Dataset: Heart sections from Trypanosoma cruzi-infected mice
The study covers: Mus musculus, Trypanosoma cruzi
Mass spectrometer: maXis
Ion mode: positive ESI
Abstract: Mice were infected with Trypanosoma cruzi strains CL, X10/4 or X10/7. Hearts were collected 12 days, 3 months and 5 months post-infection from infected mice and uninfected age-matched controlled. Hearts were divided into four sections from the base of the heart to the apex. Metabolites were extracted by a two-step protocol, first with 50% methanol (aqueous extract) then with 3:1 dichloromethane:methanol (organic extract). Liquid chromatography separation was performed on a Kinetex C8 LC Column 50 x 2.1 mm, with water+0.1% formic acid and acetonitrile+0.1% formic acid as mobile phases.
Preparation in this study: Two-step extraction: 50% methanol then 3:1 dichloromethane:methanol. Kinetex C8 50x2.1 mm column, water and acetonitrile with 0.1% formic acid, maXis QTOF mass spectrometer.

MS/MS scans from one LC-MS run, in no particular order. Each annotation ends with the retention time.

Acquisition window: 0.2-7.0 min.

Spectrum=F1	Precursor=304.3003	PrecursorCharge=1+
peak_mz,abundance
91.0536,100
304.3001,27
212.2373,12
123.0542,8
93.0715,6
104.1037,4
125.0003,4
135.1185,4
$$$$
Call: The ion is C21H38N+. Likely class: Benzene and substituted derivatives. (p = 0.98). tR 3.34 min.

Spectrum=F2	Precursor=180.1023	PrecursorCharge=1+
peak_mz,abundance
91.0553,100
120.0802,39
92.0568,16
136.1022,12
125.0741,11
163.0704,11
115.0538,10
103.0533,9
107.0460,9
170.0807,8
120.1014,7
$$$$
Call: Ion C10H14NO2+, likely [M+H]+ of C10H13NO2; structure open. (p = 0.99). tR 2.46 min.
Structure candidates for C10H13NO2 [M+H]+, most likely first: Homophenylalanine, NC(CCc1ccccc1)C(=O)O: 0.28 | 3-(hydroxyamino)-4-phenylbutan-2-one, CC(=O)C(Cc1ccccc1)NO: 0.04 | 3-(1-amino-2-phenylethyl)oxiran-2-ol, NC(Cc1ccccc1)C1OC1O: 0.04 | not listed: 0.64

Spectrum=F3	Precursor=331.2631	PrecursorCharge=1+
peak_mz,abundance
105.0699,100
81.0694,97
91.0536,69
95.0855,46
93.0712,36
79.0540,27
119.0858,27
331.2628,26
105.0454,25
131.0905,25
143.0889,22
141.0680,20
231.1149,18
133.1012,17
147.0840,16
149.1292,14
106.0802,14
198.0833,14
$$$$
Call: The ion is C22H35O2+. (p = 0.92). tR 3.81 min.

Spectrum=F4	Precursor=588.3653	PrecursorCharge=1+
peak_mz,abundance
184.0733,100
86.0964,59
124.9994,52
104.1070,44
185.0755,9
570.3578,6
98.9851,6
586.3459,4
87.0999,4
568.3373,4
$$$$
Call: [M+H]+ of PC 22:3, C30H54NO8P. (p = 0.92). tR 3.22 min.

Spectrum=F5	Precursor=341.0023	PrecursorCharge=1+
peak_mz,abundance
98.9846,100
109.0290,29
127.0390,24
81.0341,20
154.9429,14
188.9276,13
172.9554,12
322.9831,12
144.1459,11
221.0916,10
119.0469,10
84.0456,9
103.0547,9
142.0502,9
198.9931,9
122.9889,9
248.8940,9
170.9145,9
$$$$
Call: The ion is C6H15O12P2+. Likely class: Organooxygen compounds. (p = 0.97). tR 0.73 min.
Structure candidates for C6H14O12P2 [M+H]+, most likely first: 1,6-di-O-phosphono-fructose, O=C(COP(=O)(O)O)C(O)C(O)C(O)COP(=O)(O)O: 0.21 | Glucose-1,6-diphosphate, O=P(O)(O)OCC1OC(OP(=O)(O)O)C(O)C(O)C1O: 0.11 | not listed: 0.68

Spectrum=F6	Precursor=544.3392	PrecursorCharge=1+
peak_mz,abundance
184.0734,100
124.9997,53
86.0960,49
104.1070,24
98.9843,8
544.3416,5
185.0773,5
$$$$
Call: The ion is C26H52NNaO7P+. Likely class: Glycerophospholipids. Another ion of the same compound would help confirm this. (p = 0.98). tR 3.43 min.

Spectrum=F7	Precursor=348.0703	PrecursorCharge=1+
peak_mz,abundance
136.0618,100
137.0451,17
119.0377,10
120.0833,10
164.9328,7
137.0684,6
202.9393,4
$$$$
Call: Ion C10H15N5O7P+, likely [M+H]+ of C10H14N5O7P; structure open. Likely class: Purine nucleotides. (p = 0.90). tR 0.67 min.
Structure candidates for C10H14N5O7P [M+H]+, most likely first: 2'-Adenylic acid, Nc1ncnc2c1ncn2C1OC(CO)C(O)C1OP(=O)(O)O: 0.24 | adenosine 5'-monophosphate, Nc1ncnc2c1ncn2C1OC(COP(=O)(O)O)C(O)C1O: 0.06 | 3'-AMP, Nc1ncnc2c1ncn2C1OC(CO)C(OP(=O)(O)O)C1O: 0.06 | Alpha-adenosine monophosphate, Nc1ncnc2ncn(C3OC(COP(=O)(O)O)C(O)C3O)c12: 0.03 | not listed: 0.61

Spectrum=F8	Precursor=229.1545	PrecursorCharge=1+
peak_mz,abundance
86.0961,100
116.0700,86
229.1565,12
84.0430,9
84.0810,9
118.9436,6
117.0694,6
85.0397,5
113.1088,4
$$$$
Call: Ion C11H21N2O3+, likely [M+H]+ of C11H20N2O3; structure open. Likely class: Carboxylic acids and derivatives. (p = 0.95). tR 2.32 min.
Structure candidates for C11H20N2O3 [M+H]+, most likely first: H-Ile-Pro-OH, CCC(C)C(N)C(=O)N1CCCC1C(=O)O: 0.18 | Leucylproline, CC(C)CC(N)C(=O)N1CCCC1C(=O)O: 0.14 | not listed: 0.68

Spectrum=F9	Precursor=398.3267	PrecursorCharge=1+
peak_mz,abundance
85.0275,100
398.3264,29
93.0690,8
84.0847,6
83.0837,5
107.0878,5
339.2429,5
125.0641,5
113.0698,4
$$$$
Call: The ion is C23H44NO4+. Likely class: Fatty Acyls. (p = 0.99). tR 3.31 min.

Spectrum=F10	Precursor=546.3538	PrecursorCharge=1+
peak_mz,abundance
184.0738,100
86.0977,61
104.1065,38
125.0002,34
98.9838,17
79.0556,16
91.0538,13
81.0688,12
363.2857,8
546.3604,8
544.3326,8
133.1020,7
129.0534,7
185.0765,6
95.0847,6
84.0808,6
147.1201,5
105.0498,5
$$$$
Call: lysophosphatidylcholine; LPC 20:3; C28H52NO7P; [M+H]+. tR 3.69 min.
